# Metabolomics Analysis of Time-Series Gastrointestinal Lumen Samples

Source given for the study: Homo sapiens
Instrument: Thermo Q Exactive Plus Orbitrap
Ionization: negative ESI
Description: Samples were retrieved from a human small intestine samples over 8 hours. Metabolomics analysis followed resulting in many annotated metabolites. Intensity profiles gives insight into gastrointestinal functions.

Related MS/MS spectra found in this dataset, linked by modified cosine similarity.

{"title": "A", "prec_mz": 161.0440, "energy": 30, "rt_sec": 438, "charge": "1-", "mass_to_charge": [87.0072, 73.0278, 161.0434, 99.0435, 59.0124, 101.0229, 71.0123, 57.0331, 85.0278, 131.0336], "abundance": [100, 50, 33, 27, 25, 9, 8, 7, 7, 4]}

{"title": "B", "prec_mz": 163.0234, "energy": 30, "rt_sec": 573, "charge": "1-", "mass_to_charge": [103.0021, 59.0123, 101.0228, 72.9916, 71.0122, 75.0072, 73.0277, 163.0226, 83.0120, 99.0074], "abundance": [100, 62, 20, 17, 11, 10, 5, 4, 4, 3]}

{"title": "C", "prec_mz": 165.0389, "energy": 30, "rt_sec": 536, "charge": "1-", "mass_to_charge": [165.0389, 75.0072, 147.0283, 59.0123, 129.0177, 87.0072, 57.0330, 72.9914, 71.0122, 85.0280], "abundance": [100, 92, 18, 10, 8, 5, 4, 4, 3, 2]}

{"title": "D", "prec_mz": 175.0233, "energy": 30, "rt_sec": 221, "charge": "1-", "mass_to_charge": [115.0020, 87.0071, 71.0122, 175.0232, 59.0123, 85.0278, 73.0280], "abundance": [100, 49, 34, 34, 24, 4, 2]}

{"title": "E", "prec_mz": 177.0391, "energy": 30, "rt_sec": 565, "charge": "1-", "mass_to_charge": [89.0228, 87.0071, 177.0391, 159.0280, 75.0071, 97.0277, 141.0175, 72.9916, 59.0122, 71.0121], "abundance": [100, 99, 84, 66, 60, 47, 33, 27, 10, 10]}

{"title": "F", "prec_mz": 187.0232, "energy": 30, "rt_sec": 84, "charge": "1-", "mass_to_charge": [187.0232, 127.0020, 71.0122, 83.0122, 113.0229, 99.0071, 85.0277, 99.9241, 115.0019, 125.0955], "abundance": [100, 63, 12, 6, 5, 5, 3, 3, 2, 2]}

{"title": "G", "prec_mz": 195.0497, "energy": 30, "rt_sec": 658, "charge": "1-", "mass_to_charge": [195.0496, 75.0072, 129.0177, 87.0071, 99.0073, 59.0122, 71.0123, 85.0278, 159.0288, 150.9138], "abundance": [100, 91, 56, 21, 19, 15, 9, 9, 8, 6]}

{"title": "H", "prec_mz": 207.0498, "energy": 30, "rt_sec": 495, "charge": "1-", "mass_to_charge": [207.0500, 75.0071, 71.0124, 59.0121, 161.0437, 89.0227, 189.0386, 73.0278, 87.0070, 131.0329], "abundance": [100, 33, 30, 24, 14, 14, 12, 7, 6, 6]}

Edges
G = C +CH2O (30.0108)
H = C +C2H2O (42.0108)
E = C +C (12.0002)
E = A +O (15.9951)
D = A +O -H2 (13.9792)
F = D +C (11.9999)
D = B +C (11.9999)

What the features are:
G: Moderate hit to Gluconic acid, O=C(O)C(O)C(O)C(O)C(O)CO; C6H12O7 as [M-H]-. The formula is firmer than the structure. (Organic oxygen compounds / Organooxygen compounds)
C: The ion is C5H9O6-. Likely class: Organooxygen compounds.
H: The ion is C7H11O7-.
E: The ion is C6H9O6-. Confidence 0.92.
A: Fragment formulas: 99.0435 C5H7O2-, 87.0072 C3H3O3-, 73.0278 C3H5O2-. The ion is C6H9O5-. Confidence 1.00.
D: Neutral formula C6H8O6 ([M-H]-); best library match Ascorbic acid, SMILES O=C1OC(C(O)CO)C(O)=C1O. Alternative with the same formula: OCC(O)c1oc(O)c(O)c1O.
F: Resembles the [M-H]- spectrum of Ascorbic acid (O=C1OC(C(O)CO)C(O)=C1O, m/z 175.0248); the precursor differs by +C. That gives C7H8O6 ([M-H]-). Treat the relationship as a lead only.
B: Fragments: 103.0021 C3H3O4-, 59.0123 C2H3O2-. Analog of Ascorbic acid (O=C1OC(C(O)CO)C(O)=C1O); mass difference -12.0000, -C. So [M-H]- of C5H8O6. The scaffold is a hypothesis.
